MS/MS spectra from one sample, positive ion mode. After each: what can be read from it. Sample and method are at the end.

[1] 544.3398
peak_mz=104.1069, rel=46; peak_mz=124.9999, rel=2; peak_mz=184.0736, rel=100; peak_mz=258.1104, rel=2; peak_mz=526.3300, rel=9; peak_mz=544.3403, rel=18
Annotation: [M+H]+ of LPC 20:4, C28H50NO7P (rule-based lipid annotation). Double-bond position and branching are not determined. RT = 409 s.
Peak formulas, by exact mass: m/z 104.1069 C5H14NO+; m/z 184.0736 C5H15NO4P+; m/z 526.3300 C28H49NO6P+ (H2O lost); m/z 544.3403 C28H51NO7P+ (precursor)

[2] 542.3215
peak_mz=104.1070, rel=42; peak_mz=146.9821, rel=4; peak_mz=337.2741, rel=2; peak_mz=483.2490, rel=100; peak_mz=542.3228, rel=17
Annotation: Likely formula C26H50NO7P ([M+Na]+, ion C26H50NNaO7P+). RT = 413 s.
Peak formulas, by exact mass: m/z 104.1070 C5H14NO+; m/z 146.9821 C2H5NaO4P+; m/z 483.2490 C23H41NaO7P+ (C3H9N lost); m/z 542.3228 C26H50NNaO7P+ (precursor)

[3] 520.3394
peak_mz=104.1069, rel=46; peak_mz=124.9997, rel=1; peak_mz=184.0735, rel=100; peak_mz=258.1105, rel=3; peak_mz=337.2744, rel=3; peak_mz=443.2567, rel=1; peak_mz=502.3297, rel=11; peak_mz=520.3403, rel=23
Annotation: Fragments are those of a lysophosphatidylcholine. Mass fits LPC 18:2, C26H50NO7P, as [M+H]+. RT = 417 s.
Peak formulas, by exact mass: m/z 104.1069 C5H14NO+; m/z 184.0735 C5H15NO4P+; m/z 502.3297 C26H49NO6P+ (H2O lost); m/z 520.3403 C26H51NO7P+ (precursor)

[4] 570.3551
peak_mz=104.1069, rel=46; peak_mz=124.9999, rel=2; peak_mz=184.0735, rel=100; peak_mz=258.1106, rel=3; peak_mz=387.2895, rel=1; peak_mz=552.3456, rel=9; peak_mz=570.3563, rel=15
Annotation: LPC 22:5, C30H52NO7P, [M+H]+; lysophosphatidylcholine by its class-specific fragments. RT = 418 s.
Peak formulas, by exact mass: m/z 104.1069 C5H14NO+; m/z 184.0735 C5H15NO4P+; m/z 552.3456 C30H51NO6P+ (H2O lost); m/z 570.3563 C30H53NO7P+ (precursor)

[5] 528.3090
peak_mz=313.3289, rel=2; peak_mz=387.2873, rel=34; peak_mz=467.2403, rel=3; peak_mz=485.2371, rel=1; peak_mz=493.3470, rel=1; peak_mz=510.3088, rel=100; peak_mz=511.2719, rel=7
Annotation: Level 3: LPE 22:5 | C27H46NO7P | [M+H]+. RT = 431 s

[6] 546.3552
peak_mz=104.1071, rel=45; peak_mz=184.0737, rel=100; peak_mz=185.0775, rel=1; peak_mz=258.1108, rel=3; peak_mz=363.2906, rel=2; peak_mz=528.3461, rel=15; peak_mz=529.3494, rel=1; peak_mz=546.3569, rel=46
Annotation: [M+H]+ of LPC 20:3, C28H52NO7P (rule-based lipid annotation). RT = 433 s.
Peak formulas, by exact mass: m/z 104.1071 C5H14NO+; m/z 184.0737 C5H15NO4P+; m/z 528.3461 C28H51NO6P+ (H2O lost); m/z 546.3569 C28H53NO7P+ (precursor)

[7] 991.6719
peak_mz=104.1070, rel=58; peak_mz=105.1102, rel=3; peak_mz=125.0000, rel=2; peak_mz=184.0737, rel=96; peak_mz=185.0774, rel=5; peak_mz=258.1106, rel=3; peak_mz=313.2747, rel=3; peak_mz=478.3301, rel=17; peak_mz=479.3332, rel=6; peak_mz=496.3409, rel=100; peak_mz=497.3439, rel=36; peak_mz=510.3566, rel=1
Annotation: Ion formula C48H101N2O14P2+; adduct and structure open. RT = 453 s.
Peak formulas, by exact mass: m/z 104.1070 C5H14NO+; m/z 184.0737 C5H15NO4P+

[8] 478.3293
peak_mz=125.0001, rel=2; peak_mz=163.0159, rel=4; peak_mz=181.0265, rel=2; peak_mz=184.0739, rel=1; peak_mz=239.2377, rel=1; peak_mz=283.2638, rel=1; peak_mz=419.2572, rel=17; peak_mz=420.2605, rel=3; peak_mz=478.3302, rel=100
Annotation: Ion formula C24H49NO6P+; adduct and structure open. RT = 454 s.
Peak formulas, by exact mass: m/z 125.0001 C2H6O4P+; m/z 163.0159 C5H8O4P+; m/z 181.0265 C5H10O5P+; m/z 184.0739 C5H15NO4P+; m/z 419.2572 C21H40O6P+ (C3H9N lost); m/z 478.3302 C24H49NO6P+ (precursor)

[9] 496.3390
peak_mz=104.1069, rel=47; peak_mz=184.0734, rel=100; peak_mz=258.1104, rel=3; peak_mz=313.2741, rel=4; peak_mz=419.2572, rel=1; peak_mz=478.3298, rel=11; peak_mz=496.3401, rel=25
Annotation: Level 3: LPC 16:0 | C24H50NO7P | [M+H]+. The spectrum gives chain length, not branching or attachment site. RT = 459 s.
Peak formulas, by exact mass: m/z 104.1069 C5H14NO+; m/z 184.0734 C5H15NO4P+; m/z 478.3298 C24H49NO6P+ (H2O lost); m/z 496.3401 C24H51NO7P+ (precursor)

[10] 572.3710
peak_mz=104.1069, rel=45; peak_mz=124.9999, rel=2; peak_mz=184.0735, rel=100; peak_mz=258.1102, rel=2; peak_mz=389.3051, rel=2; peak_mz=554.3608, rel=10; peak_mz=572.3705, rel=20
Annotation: Fragments are those of a lysophosphatidylcholine. Mass fits LPC 22:4, C30H54NO7P, as [M+H]+. RT = 464 s.
Peak formulas, by exact mass: m/z 104.1069 C5H14NO+; m/z 184.0735 C5H15NO4P+; m/z 554.3608 C30H53NO6P+ (H2O lost); m/z 572.3705 C30H55NO7P+ (precursor)

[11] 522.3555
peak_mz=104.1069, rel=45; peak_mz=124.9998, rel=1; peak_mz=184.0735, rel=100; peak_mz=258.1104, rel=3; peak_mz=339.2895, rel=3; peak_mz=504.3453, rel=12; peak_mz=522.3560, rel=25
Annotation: Fragments are those of a lysophosphatidylcholine. Mass fits LPC 18:1, C26H52NO7P, as [M+H]+. RT = 466 s.
Peak formulas, by exact mass: m/z 104.1069 C5H14NO+; m/z 184.0735 C5H15NO4P+; m/z 504.3453 C26H51NO6P+ (H2O lost); m/z 522.3560 C26H53NO7P+ (precursor)

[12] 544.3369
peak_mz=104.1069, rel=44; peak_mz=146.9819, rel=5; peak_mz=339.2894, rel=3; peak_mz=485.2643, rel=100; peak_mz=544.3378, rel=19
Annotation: Likely formula C26H52NO7P ([M+Na]+, ion C26H52NNaO7P+). Class: Glycerophospholipids. RT = 467 s.
Peak formulas, by exact mass: m/z 104.1069 C5H14NO+; m/z 146.9819 C2H5NaO4P+; m/z 485.2643 C23H43NaO7P+ (C3H9N lost); m/z 544.3378 C26H52NNaO7P+ (precursor)

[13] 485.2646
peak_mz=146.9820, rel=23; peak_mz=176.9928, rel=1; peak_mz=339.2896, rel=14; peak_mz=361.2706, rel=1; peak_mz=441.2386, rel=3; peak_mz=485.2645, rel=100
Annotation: Likely formula C23H43O7P ([M+Na]+, ion C23H43NaO7P+). Class: Glycerophospholipids. RT = 473 s.
Chance of each structure for C23H43O7P [M+Na]+: CCCCCCCCC=CCCCCCCCC(=O)OCC(O)COP1(=O)OCCO1 (in silico) (0.17); C=COP(=O)(O)OCC(O)COC(=O)CCCCCCCC=CCCCCCCCC (in silico) (0.03); not listed (0.80)
Peak formulas, by exact mass: m/z 146.9820 C2H5NaO4P+; m/z 339.2896 C21H39O3+; m/z 485.2645 C23H43NaO7P+ (precursor)

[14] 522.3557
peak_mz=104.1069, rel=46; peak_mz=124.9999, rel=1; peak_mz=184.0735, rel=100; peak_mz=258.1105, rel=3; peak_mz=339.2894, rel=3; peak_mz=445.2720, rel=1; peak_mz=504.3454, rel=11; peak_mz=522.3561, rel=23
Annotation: LPC 18:1, C26H52NO7P, [M+H]+; lysophosphatidylcholine by its class-specific fragments. RT = 487 s.
Peak formulas, by exact mass: m/z 104.1069 C5H14NO+; m/z 184.0735 C5H15NO4P+; m/z 504.3454 C26H51NO6P+ (H2O lost); m/z 522.3561 C26H53NO7P+ (precursor)

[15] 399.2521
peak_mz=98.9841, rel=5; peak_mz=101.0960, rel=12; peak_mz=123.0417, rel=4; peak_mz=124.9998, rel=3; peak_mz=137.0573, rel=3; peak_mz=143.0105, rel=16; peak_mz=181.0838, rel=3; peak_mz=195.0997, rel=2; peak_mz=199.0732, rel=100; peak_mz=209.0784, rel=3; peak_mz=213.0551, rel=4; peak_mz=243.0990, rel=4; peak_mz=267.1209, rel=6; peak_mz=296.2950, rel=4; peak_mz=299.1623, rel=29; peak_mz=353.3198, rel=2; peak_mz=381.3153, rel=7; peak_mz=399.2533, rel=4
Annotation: Level 3: C18H39O7P | [M+H]+ | Tri(butoxyethyl)phosphate or isomer | CCCCOCCOP(=O)(OCCOCCCC)OCCOCCCC. RT = 507 s.
Peak formulas, by exact mass: m/z 98.9841 H4O4P+; m/z 101.0960 C6H13O+; m/z 124.9998 C2H6O4P+; m/z 143.0105 C2H8O5P+; m/z 199.0732 C6H16O5P+; m/z 243.0990 C8H20O6P+; m/z 299.1623 C12H28O6P+; m/z 399.2533 C18H40O7P+ (precursor)

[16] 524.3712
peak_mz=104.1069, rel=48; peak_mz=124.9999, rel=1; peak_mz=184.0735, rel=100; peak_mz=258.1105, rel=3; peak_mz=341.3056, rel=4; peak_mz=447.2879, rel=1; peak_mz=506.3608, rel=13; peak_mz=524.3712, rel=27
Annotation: LPC 18:0, C26H54NO7P, [M+H]+; lysophosphatidylcholine by its class-specific fragments. The spectrum gives chain length, not branching or attachment site. RT = 548 s.
Peak formulas, by exact mass: m/z 104.1069 C5H14NO+; m/z 184.0735 C5H15NO4P+; m/z 506.3608 C26H53NO6P+ (H2O lost); m/z 524.3712 C26H55NO7P+ (precursor)

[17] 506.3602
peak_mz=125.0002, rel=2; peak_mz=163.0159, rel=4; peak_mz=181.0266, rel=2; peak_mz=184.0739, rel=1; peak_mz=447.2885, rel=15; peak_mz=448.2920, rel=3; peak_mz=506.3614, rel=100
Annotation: Lipid LPC O-18:2 (C26H52NO6P, [M+H]+), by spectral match. RT = 550 s.
Peak formulas, by exact mass: m/z 125.0002 C2H6O4P+; m/z 163.0159 C5H8O4P+; m/z 181.0266 C5H10O5P+; m/z 184.0739 C5H15NO4P+; m/z 447.2885 C23H44O6P+ (C3H9N lost); m/z 506.3614 C26H53NO6P+ (precursor)

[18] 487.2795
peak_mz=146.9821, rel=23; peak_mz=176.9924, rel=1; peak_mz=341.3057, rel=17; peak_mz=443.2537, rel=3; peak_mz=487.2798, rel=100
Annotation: Likely formula C23H45O7P ([M+Na]+, ion C23H45NaO7P+). RT = 552 s.
Chance of each structure for C23H45O7P [M+Na]+: CCCCCCCCCCCCCCCCCC(=O)OCC(O)COP1(=O)OCCO1 (in silico) (0.19); not listed (0.81)
Peak formulas, by exact mass: m/z 146.9821 C2H5NaO4P+; m/z 341.3057 C21H41O3+; m/z 443.2537 C21H41NaO6P+ (C2H4O lost); m/z 487.2798 C23H45NaO7P+ (precursor)

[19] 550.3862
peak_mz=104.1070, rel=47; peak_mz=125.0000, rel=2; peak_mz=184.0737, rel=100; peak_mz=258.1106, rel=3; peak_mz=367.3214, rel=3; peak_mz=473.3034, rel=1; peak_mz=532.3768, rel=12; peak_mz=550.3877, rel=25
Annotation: Fragments are those of a lysophosphatidylcholine. Mass fits LPC 20:1, C28H56NO7P, as [M+H]+. RT = 560 s.
Peak formulas, by exact mass: m/z 104.1070 C5H14NO+; m/z 184.0737 C5H15NO4P+; m/z 532.3768 C28H55NO6P+ (H2O lost); m/z 550.3877 C28H57NO7P+ (precursor)

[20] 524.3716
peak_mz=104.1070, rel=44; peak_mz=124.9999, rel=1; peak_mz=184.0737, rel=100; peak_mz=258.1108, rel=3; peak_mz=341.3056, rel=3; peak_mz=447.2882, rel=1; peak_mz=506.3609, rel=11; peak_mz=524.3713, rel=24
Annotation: Fragments are those of a lysophosphatidylcholine. Mass fits LPC 18:0, C26H54NO7P, as [M+H]+. The spectrum gives chain length, not branching or attachment site. RT = 569 s.
Peak formulas, by exact mass: m/z 104.1070 C5H14NO+; m/z 184.0737 C5H15NO4P+; m/z 506.3609 C26H53NO6P+ (H2O lost); m/z 524.3713 C26H55NO7P+ (precursor)

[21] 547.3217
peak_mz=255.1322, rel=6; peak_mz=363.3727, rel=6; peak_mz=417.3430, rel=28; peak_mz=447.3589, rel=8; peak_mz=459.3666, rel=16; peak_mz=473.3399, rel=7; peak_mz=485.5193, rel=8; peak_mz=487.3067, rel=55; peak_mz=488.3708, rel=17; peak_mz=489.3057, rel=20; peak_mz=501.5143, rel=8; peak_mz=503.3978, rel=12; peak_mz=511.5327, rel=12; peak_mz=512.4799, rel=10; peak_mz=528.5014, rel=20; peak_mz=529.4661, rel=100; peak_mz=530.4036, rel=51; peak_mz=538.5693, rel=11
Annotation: Not annotated. RT = 571 s

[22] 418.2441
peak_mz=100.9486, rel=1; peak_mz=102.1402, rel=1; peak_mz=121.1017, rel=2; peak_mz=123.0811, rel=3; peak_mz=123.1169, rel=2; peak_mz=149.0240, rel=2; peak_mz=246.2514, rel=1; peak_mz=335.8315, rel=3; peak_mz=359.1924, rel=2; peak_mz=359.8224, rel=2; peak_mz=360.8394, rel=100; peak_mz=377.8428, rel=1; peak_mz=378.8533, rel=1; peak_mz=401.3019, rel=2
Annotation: Unassigned. RT = 661 s

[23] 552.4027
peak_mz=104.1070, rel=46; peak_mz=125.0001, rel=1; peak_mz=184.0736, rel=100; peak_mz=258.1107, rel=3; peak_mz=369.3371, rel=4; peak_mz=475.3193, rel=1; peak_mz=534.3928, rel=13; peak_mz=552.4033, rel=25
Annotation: lysophosphatidylcholine; LPC 20:0; C28H58NO7P; [M+H]+. RT = 668 s.
Peak formulas, by exact mass: m/z 104.1070 C5H14NO+; m/z 184.0736 C5H15NO4P+; m/z 534.3928 C28H57NO6P+ (H2O lost); m/z 552.4033 C28H59NO7P+ (precursor)

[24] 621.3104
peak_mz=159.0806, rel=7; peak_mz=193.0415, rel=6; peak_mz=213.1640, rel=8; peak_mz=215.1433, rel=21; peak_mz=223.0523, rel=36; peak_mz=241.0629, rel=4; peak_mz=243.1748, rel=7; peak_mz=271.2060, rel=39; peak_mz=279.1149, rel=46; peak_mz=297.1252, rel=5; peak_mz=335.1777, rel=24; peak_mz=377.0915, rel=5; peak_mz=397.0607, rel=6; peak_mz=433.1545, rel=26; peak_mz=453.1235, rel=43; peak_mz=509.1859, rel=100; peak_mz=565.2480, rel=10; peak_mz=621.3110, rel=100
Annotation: Likely formula C33H50O7P2 ([M+H]+, ion C33H51O7P2+). Class: Benzene and substituted derivatives. RT = 740 s.
Chance of each structure for C33H50O7P2 [M+H]+: CC(C)(C)c1ccc(OP2OCC3(CO2)COP(=O)(Oc2ccc(C(C)(C)C)cc2C(C)(C)C)OC3)c(C(C)(C)C)c1 (0.30); CC(C)(C)c1ccc(OP2(=O)OCC3(CO2)COP(=O)(c2ccc(C(C)(C)C)cc2C(C)(C)C)OC3)c(C(C)(C)C)c1 (in silico) (0.04); not listed (0.66)
Peak formulas, by exact mass: m/z 159.0806 C11H11O+; m/z 213.1640 C16H21+; m/z 215.1433 C15H19O+; m/z 223.0523 C11H12O3P+; m/z 243.1748 C17H23O+; m/z 271.2060 C19H27O+; m/z 279.1149 C15H20O3P+; m/z 297.1252 C15H22O4P+; m/z 335.1777 C19H28O3P+; m/z 377.0915 C15H23O7P2+; m/z 397.0607 C17H19O7P2+; m/z 433.1545 C19H31O7P2+; m/z 453.1235 C21H27O7P2+; m/z 509.1859 C25H35O7P2+; m/z 565.2480 C29H43O7P2+ (C4H8 lost); m/z 621.3110 C33H51O7P2+ (precursor)

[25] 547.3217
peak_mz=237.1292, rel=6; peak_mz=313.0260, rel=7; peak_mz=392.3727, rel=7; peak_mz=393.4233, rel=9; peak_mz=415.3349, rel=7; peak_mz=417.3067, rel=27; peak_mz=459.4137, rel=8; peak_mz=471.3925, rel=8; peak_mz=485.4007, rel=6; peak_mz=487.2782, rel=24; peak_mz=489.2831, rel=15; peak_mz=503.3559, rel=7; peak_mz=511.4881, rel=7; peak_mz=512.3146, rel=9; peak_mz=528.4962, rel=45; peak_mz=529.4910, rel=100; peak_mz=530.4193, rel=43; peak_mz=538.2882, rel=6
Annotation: Unassigned. RT = 779 s

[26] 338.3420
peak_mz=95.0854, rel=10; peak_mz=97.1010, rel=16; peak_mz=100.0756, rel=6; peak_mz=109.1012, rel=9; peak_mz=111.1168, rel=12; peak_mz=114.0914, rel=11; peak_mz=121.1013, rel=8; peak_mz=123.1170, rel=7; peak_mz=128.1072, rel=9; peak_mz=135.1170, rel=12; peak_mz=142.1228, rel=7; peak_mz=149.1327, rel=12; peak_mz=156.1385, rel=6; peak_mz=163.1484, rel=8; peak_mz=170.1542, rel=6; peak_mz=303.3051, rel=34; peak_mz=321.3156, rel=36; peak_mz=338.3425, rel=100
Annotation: Lipid FA 22:1 amide (C22H43NO, [M+H]+), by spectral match. Double-bond position and branching are not determined. Class: fatty acid amide. RT = 837 s.
Peak formulas, by exact mass: m/z 97.1010 C7H13+; m/z 109.1012 C8H13+; m/z 111.1168 C8H15+; m/z 114.0914 C6H12NO+; m/z 121.1013 C9H13+; m/z 123.1170 C9H15+; m/z 128.1072 C7H14NO+; m/z 135.1170 C10H15+; m/z 142.1228 C8H16NO+; m/z 149.1327 C11H17+; m/z 156.1385 C9H18NO+; m/z 163.1484 C12H19+; m/z 170.1542 C10H20NO+; m/z 303.3051 C22H39+ (H2O + NH3 lost); m/z 321.3156 C22H41O+ (NH3 lost); m/z 338.3425 C22H44NO+ (precursor)

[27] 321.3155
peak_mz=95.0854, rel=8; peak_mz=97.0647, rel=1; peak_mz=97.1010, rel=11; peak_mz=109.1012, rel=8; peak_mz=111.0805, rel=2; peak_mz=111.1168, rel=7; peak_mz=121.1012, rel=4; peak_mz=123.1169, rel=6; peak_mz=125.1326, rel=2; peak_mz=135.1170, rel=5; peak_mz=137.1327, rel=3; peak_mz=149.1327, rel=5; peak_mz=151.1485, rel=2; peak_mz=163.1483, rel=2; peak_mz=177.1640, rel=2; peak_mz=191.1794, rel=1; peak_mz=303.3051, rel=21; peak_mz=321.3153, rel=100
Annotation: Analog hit: Lactobacillic acid | CCCCCCC1CC1CCCCCCCCCC(=O)O | [M+H-H2O]+ | delta +42.0470 | +C3H6. 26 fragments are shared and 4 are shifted. Ion formula C22H41O+. May be an in-source fragment of scan 26. RT = 840 s.
Peak formulas, by exact mass: m/z 95.0854 C7H11+; m/z 97.0647 C6H9O+; m/z 97.1010 C7H13+; m/z 109.1012 C8H13+; m/z 111.0805 C7H11O+; m/z 111.1168 C8H15+; m/z 121.1012 C9H13+; m/z 123.1169 C9H15+; m/z 125.1326 C9H17+; m/z 135.1170 C10H15+; m/z 137.1327 C10H17+; m/z 149.1327 C11H17+; m/z 151.1485 C11H19+; m/z 163.1483 C12H19+; m/z 177.1640 C13H21+; m/z 191.1794 C14H23+; m/z 303.3051 C22H39+ (H2O lost); m/z 321.3153 C22H41O+ (precursor)

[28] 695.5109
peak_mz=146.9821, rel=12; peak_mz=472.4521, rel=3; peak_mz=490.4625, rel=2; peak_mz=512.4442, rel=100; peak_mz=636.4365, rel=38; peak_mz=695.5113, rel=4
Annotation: Likely formula C37H73N2O6P ([M+Na]+, ion C37H73N2NaO6P+). Class: Sphingolipids. RT = 842 s.
Peak formulas, by exact mass: m/z 146.9821 C2H5NaO4P+; m/z 512.4442 C32H59NNaO2+; m/z 636.4365 C34H64NNaO6P+ (C3H9N lost); m/z 695.5113 C37H73N2NaO6P+ (precursor)

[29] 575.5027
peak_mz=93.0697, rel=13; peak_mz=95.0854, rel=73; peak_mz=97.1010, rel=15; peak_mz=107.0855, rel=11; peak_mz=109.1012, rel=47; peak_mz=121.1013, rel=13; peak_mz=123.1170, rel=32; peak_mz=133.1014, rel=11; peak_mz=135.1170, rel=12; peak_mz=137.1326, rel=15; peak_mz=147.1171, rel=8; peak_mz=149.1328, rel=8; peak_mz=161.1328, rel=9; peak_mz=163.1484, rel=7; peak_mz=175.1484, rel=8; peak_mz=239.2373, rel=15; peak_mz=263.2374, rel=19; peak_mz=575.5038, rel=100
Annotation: Ion formula C37H67O4+; adduct and structure open. Class: Glycerolipids. RT = 903 s.
Peak formulas, by exact mass: m/z 93.0697 C7H9+; m/z 95.0854 C7H11+; m/z 97.1010 C7H13+; m/z 107.0855 C8H11+; m/z 109.1012 C8H13+; m/z 121.1013 C9H13+; m/z 123.1170 C9H15+; m/z 133.1014 C10H13+; m/z 135.1170 C10H15+; m/z 137.1326 C10H17+; m/z 147.1171 C11H15+; m/z 149.1328 C11H17+; m/z 161.1328 C12H17+; m/z 163.1484 C12H19+; m/z 175.1484 C13H19+; m/z 239.2373 C16H31O+; m/z 263.2374 C18H31O+; m/z 575.5038 C37H67O4+ (precursor)

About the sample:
Organism or sample type: Homo sapiens
Instrument: LTQ Velos ETD
Study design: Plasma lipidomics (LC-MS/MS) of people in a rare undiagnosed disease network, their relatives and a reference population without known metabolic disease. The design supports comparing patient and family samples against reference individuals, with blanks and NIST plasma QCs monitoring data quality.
Material: blood plasma
Clinical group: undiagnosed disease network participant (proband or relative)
Method: LC-MS/MS lipidomics positive mode
Project: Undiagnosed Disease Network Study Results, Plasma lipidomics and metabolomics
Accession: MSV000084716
